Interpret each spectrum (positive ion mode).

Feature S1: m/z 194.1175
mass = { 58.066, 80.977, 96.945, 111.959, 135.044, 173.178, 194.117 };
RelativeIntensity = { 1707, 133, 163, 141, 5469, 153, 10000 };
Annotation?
C11H16NO2+; most likely C11H15NO2 as [M+H]+. No structure assigned. Confidence 0.94. Observed at 1.6 min.
Fragment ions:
m/z 58.066 C3H8N+
m/z 135.044 C8H7O2+ (loss of C3H9N)
m/z 194.117 precursor
Chance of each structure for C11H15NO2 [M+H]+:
1,3-Benzodioxolylbutanamine, CCC(N)Cc1ccc2c(c1)OCO2: 0.16
3-[[ethyl(methyl)amino]methyl]benzoic acid, CCN(C)Cc1cccc(C(=O)O)c1: 0.06
CNC(C)Cc1cccc(C(=O)O)c1 (in silico): 0.03
something else: 0.75

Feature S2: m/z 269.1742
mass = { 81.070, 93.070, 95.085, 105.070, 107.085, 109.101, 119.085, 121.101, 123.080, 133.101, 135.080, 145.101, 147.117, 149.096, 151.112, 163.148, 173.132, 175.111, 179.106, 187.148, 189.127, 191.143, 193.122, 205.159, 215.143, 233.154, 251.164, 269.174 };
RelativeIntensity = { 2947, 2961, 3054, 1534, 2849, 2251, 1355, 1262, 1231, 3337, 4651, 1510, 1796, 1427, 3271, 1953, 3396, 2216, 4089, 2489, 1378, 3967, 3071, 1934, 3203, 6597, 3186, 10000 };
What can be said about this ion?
C15H25O4+; most likely C15H24O4 as [M+H]+. No structure assigned. Confidence 0.89. Observed at 2.4 min.
Fragment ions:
m/z 81.070 C6H9+
m/z 93.070 C7H9+
m/z 95.085 C7H11+
m/z 105.070 C8H9+
m/z 107.085 C8H11+
m/z 109.101 C8H13+
m/z 119.085 C9H11+
m/z 121.101 C9H13+
m/z 123.080 C8H11O+
m/z 133.101 C10H13+
m/z 135.080 C9H11O+
m/z 145.101 C11H13+
m/z 147.117 C11H15+
m/z 149.096 C10H13O+
m/z 151.112 C10H15O+
m/z 163.148 C12H19+
m/z 173.132 C13H17+ (loss of C2H8O4)
m/z 175.111 C12H15O+ (loss of C3H10O3)
m/z 179.106 C11H15O2+ (loss of C4H10O2)
m/z 187.148 C14H19+ (loss of CH6O4)
m/z 189.127 C13H17O+ (loss of C2H8O3)
m/z 191.143 C13H19O+ (loss of C2H6O3)
m/z 193.122 C12H17O2+ (loss of C3H8O2)
m/z 205.159 C14H21O+ (loss of CH2O2 + H2O)
m/z 215.143 C15H19O+ (loss of 3 H2O)
m/z 233.154 C15H21O2+ (loss of 2 H2O)
m/z 251.164 C15H23O3+ (loss of H2O)
m/z 269.174 precursor
Chance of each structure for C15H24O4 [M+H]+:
Deoxydihydro-artemisinin, CC1CCC2C(C)C(O)OC3OC4(C)CCC1C32O4: 0.10
CC1CCC2C(C)COC3OC4(C)CCC1C32OO4: 0.03
something else: 0.87

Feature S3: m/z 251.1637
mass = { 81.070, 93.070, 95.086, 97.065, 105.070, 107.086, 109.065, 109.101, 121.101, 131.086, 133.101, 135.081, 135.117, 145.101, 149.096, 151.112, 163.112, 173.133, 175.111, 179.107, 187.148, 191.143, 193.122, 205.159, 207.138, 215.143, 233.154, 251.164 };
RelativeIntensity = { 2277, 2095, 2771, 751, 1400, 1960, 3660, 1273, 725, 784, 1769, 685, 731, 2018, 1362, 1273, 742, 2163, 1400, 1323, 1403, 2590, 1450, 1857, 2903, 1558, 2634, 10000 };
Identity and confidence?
Composition C15H23O3+; not identified further. Confidence 1.00. Observed at 2.4 min.
Fragment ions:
m/z 81.070 C6H9+
m/z 93.070 C7H9+
m/z 95.086 C7H11+
m/z 97.065 C6H9O+
m/z 105.070 C8H9+
m/z 107.086 C8H11+
m/z 109.065 C7H9O+
m/z 109.101 C8H13+
m/z 121.101 C9H13+
m/z 131.086 C10H11+
m/z 133.101 C10H13+
m/z 135.081 C9H11O+
m/z 135.117 C10H15+
m/z 145.101 C11H13+
m/z 149.096 C10H13O+
m/z 151.112 C10H15O+
m/z 163.112 C11H15O+ (loss of C4H8O2)
m/z 173.133 C13H17+ (loss of C2H6O3)
m/z 175.111 C12H15O+ (loss of C3H8O2)
m/z 179.107 C11H15O2+ (loss of C4H8O)
m/z 187.148 C14H19+ (loss of CH2O2 + H2O)
m/z 191.143 C13H19O+ (loss of C2H4O2)
m/z 193.122 C12H17O2+ (loss of C3H6O)
m/z 205.159 C14H21O+ (loss of CH2O2)
m/z 207.138 C13H19O2+ (loss of C2H4O)
m/z 215.143 C15H19O+ (loss of 2 H2O)
m/z 233.154 C15H21O2+ (loss of H2O)
m/z 251.164 precursor

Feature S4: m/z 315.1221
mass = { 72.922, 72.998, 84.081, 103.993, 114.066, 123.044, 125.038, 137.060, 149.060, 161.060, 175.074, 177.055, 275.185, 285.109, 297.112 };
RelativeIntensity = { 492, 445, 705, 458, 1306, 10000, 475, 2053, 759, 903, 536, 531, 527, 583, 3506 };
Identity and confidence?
Composition C18H19O5+; not identified further. Another ion of the same compound would help confirm this. Confidence 0.91. Observed at 2.4 min.
Fragment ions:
m/z 123.044 C7H7O2+
m/z 137.060 C8H9O2+
m/z 149.060 C9H9O2+
m/z 161.060 C10H9O2+
m/z 175.074 C11H11O2+
m/z 177.055 C10H9O3+
m/z 297.112 C18H17O4+ (loss of H2O)

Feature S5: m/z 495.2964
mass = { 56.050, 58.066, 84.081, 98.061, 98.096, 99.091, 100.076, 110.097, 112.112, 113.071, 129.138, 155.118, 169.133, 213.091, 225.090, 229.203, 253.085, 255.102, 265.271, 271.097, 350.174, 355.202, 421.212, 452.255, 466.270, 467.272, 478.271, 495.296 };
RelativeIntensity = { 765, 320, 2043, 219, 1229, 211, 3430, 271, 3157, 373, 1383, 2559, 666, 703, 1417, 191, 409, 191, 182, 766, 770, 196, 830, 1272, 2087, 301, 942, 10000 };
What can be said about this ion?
C28H39N4O4+; most likely C28H38N4O4 as [M+H]+. No structure assigned. Confidence 0.96. Observed at 2.5 min.
Fragment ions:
m/z 56.050 C3H6N+
m/z 58.066 C3H8N+
m/z 84.081 C5H10N+
m/z 98.061 C5H8NO+
m/z 98.096 C6H12N+
m/z 99.091 C5H11N2+
m/z 100.076 C5H10NO+
m/z 110.097 C7H12N+
m/z 112.112 C7H14N+
m/z 113.071 C5H9N2O+
m/z 129.138 C7H17N2+
m/z 155.118 C8H15N2O+
m/z 169.133 C9H17N2O+
m/z 213.091 C14H13O2+
m/z 225.090 C13H11N3O+•
m/z 229.203 C11H25N4O+
m/z 253.085 C16H13O3+
m/z 255.102 C16H15O3+
m/z 350.174 C22H24NO3+
m/z 355.202 C21H27N2O3+
m/z 421.212 C25H29N2O4+ (loss of C3H10N2)
m/z 452.255 C26H34N3O4+ (loss of C2H5N)
m/z 466.270 C27H36N3O4+ (loss of CH3N)
m/z 478.271 C28H36N3O4+ (loss of NH3)
m/z 495.296 precursor
Chance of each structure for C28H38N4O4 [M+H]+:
O=C1CC2NCCCNCCCCN(CCCN1)C(=O)CCc1ccc(O)c(c1)Oc1ccc2cc1 (in silico): 0.17
O=C1CC2NCCCNCCCCN(CCCN1)C(=O)C(Cc1ccc(O)cc1)c1cc2ccc1O (in silico): 0.03
something else: 0.80

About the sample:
Sample origin: Mus musculus
Mass spectrometer: Q Exactive
Preparation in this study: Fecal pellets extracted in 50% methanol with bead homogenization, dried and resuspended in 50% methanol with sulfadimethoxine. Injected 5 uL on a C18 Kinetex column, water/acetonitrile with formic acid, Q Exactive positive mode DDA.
Sample: social defeat: SD; latitude and longitude as deposited: 40.10 N, 107.25 W; time: day 48; strain: C57BL/6N; treatment: vehicle (borate-buffered saline); method: C18 reverse phase, positive mode, Q Exactive; material: feces; setting: chronic disruption of rhythms
Study: ONR Primary - Stool
MassIVE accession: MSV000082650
